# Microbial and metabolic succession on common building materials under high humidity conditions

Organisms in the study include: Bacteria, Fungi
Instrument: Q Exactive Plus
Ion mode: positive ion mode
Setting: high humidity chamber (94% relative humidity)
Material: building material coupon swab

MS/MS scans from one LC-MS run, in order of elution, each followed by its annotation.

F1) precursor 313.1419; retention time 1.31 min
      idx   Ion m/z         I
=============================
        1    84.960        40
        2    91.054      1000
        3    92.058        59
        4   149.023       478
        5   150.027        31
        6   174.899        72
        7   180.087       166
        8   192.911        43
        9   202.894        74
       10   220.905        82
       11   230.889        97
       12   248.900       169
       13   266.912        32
Benzyl butyl phthalate, CCCCOC(=O)c1ccccc1C(=O)OCc1ccccc1 or a close isomer (C19H20O4, [M+H]+). Class: Benzene and substituted derivatives. Estimated probability 0.98.
Structure candidates for C19H20O4 [M+H]+, most likely first: 47% Benzyl butyl phthalate, CCCCOC(=O)c1ccccc1C(=O)OCc1ccccc1; 53% other
Assigned peaks: 91.054 C7H7+; 149.023 C8H5O3+

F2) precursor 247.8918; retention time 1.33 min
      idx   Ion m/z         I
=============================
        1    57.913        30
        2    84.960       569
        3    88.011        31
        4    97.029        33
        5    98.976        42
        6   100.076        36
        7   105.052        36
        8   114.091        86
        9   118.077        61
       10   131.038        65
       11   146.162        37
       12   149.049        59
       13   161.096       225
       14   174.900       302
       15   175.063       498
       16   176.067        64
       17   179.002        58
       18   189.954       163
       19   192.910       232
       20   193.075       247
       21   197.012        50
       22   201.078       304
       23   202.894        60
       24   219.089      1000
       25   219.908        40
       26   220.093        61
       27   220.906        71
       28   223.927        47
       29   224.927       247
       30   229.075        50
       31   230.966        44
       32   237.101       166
Unassigned.

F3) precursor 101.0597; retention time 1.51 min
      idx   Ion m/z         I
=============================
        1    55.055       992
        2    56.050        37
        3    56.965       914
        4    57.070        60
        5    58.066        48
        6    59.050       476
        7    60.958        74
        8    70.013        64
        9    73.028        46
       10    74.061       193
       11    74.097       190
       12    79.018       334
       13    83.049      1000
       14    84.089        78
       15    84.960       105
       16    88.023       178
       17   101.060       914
C5H9O2+; most likely C5H8O2 as [M+H]+. No structure assigned. Estimated probability 0.97.
Structure candidates for C5H8O2 [M+H]+, most likely first: 35% Acetylacetone, CC(=O)CC(C)=O; 10% 4-Oxopentanal, CC(=O)CCC=O; 9% Glutaraldehyde, O=CCCCC=O; 46% other
Assigned peaks: 55.055 C4H7+ (CH2O2 lost); 57.070 C4H9+ (CO2 lost); 59.050 C3H7O+ (C2H2O lost); 73.028 C3H5O2+ (C2H4 lost); 83.049 C5H7O+ (H2O lost); 101.060 C5H9O2+ (precursor)

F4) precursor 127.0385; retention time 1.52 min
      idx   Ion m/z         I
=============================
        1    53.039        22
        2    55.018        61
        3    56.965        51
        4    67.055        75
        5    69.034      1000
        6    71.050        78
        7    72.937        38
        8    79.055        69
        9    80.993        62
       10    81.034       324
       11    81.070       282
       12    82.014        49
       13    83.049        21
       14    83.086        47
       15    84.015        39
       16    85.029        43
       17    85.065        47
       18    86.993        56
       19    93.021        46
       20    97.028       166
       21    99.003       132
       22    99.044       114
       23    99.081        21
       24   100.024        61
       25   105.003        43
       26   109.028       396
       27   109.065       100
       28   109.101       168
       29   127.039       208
Composition C6H7O3+; not identified further. May be an in-source fragment. Estimated probability 0.99.
Assigned peaks: 55.018 C3H3O+ (C3H4O2 lost); 69.034 C4H5O+ (C2H2O2 lost); 71.050 C4H7O+ (C2O2 lost); 81.034 C5H5O+ (CH2O2 lost); 85.029 C4H5O2+ (C2H2O lost); 97.028 C5H5O2+ (CH2O lost); 99.044 C5H7O2+ (CO lost); 109.028 C6H5O2+ (H2O lost); 127.039 C6H7O3+ (precursor)

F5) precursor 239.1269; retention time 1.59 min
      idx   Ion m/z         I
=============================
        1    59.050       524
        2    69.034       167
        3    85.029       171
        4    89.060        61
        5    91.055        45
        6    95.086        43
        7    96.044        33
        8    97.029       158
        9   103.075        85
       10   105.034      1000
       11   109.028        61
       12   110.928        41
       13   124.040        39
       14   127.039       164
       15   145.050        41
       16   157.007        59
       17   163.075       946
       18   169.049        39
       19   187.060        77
C13H19O4+; most likely C13H18O4 as [M+H]+. No structure assigned. Estimated probability 0.95.
Structure candidates for C13H18O4 [M+H]+, most likely first: 14% 2-[2-(2-methoxyethoxy)ethoxy]-1-phenylethanone, COCCOCCOCC(=O)c1ccccc1; 9% 1-(2-hydroxypropoxy)propan-2-yl benzoate, CC(O)COCC(C)OC(=O)c1ccccc1; 77% other
Assigned peaks: 59.050 C3H7O+; 69.034 C4H5O+; 85.029 C4H5O2+; 89.060 C4H9O2+; 91.055 C7H7+; 95.086 C7H11+; 97.029 C5H5O2+; 103.075 C5H11O2+; 105.034 C7H5O+; 109.028 C6H5O2+; 127.039 C6H7O3+; 145.050 C6H9O4+ (C7H10 lost); 163.075 C10H11O2+ (C3H8O2 lost)

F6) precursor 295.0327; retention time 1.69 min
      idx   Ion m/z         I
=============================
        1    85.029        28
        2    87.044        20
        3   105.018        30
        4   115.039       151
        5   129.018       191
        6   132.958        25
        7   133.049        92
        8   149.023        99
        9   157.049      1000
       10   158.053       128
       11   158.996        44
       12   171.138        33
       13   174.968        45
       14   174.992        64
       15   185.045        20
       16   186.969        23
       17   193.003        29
Unknown.

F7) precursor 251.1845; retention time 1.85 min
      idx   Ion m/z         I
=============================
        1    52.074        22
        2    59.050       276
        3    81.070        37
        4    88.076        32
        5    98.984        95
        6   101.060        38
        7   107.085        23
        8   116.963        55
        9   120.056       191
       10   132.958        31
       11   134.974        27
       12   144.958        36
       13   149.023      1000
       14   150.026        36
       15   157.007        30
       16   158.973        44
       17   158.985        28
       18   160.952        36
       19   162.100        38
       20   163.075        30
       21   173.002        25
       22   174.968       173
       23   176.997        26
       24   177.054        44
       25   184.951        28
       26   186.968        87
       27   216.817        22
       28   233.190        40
Unassigned.

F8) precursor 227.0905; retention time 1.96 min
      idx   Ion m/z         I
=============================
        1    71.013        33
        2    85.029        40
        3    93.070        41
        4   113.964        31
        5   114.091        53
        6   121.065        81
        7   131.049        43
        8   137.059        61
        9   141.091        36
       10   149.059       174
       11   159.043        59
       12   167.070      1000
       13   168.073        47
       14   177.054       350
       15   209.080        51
C11H15O5+; most likely C11H14O5 as [M+H]+. No structure assigned. Estimated probability 0.97.
Assigned peaks: 85.029 C4H5O2+; 93.070 C7H9+; 121.065 C8H9O+; 131.049 C9H7O+ (C2H8O4 lost); 137.059 C8H9O2+ (C3H6O3 lost); 149.059 C9H9O2+ (C2H6O3 lost); 159.043 C10H7O2+ (CH8O3 lost); 167.070 C9H11O3+ (C2H4O2 lost); 177.054 C10H9O3+ (CH6O2 lost); 209.080 C11H13O4+ (H2O lost)

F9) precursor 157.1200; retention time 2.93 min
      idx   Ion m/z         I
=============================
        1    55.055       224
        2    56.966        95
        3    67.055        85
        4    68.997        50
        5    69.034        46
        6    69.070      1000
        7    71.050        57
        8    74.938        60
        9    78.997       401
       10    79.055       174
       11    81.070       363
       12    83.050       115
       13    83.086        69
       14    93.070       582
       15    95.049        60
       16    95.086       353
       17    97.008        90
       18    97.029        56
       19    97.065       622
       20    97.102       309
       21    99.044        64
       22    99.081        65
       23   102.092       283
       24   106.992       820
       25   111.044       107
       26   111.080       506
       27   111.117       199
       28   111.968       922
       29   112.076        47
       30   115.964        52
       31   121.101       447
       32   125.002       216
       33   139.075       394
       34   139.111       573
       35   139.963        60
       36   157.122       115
Composition C9H17O2+; not identified further. Estimated probability 0.92.
Assigned peaks: 55.055 C4H7+; 67.055 C5H7+ (C4H10O2 lost); 69.034 C4H5O+ (C5H12O lost); 69.070 C5H9+ (C4H8O2 lost); 71.050 C4H7O+ (C5H10O lost); 79.055 C6H7+ (C3H10O2 lost); 81.070 C6H9+ (C3H8O2 lost); 83.050 C5H7O+ (C4H10O lost); 83.086 C6H11+ (C3H6O2 lost); 93.070 C7H9+ (C2H8O2 lost); 95.049 C6H7O+ (C3H10O lost); 95.086 C7H11+ (C2H6O2 lost); 97.065 C6H9O+ (C3H8O lost); 97.102 C7H13+ (C2H4O2 lost); 99.044 C5H7O2+ (C4H10 lost); 99.081 C6H11O+ (C3H6O lost); 111.080 C7H11O+ (C2H6O lost); 111.117 C8H15+ (CH2O2 lost); 121.101 C9H13+ (2 H2O lost); 139.111 C9H15O+ (H2O lost); 157.122 C9H17O2+ (precursor)

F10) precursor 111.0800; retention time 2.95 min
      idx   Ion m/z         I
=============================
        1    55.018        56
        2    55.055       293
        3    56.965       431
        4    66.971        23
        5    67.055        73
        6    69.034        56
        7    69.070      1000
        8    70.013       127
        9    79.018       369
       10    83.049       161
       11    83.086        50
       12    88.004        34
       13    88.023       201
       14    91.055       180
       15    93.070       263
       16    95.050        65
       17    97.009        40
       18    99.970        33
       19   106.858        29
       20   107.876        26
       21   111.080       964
Composition C7H11O+; not identified further. Estimated probability 0.99.
Assigned peaks: 55.018 C3H3O+ (C4H8 lost); 55.055 C4H7+ (C3H4O lost); 67.055 C5H7+ (C2H4O lost); 69.034 C4H5O+ (C3H6 lost); 69.070 C5H9+ (C2H2O lost); 83.049 C5H7O+ (C2H4 lost); 83.086 C6H11+ (CO lost); 93.070 C7H9+ (H2O lost); 95.050 C6H7O+ (CH4 lost); 111.080 C7H11O+ (precursor)

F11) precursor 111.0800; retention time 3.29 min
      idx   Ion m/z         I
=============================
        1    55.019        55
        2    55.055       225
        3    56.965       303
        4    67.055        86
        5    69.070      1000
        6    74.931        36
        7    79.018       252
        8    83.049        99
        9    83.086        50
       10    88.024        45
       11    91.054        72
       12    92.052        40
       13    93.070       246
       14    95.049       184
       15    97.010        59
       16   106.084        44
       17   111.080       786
Composition C7H11O+; not identified further. Estimated probability 0.99.
Assigned peaks: 55.019 C3H3O+ (C4H8 lost); 55.055 C4H7+ (C3H4O lost); 67.055 C5H7+ (C2H4O lost); 69.070 C5H9+ (C2H2O lost); 83.049 C5H7O+ (C2H4 lost); 83.086 C6H11+ (CO lost); 93.070 C7H9+ (H2O lost); 95.049 C6H7O+ (CH4 lost); 111.080 C7H11O+ (precursor)

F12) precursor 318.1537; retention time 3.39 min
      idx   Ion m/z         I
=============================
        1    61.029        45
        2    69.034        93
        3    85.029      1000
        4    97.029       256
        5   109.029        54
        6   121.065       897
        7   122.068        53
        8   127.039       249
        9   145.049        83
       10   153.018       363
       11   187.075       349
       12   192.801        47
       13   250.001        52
[M+NH4]+ of Salidroside (C14H20O7); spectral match. OCC1OC(OCCc2ccc(O)cc2)C(O)C(O)C1O The spectrum does not separate it from 2-[4-(2-hydroxyethyl)phenoxy]-6-(hydroxymethyl)oxane-3,4,5-triol (OCCc1ccc(OC2OC(CO)C(O)C(O)C2O)cc1).
Assigned peaks: 61.029 C2H5O2+; 69.034 C4H5O+; 85.029 C4H5O2+; 97.029 C5H5O2+; 109.029 C6H5O2+; 121.065 C8H9O+; 127.039 C6H7O3+; 145.049 C6H9O4+; 187.075 C12H11O2+
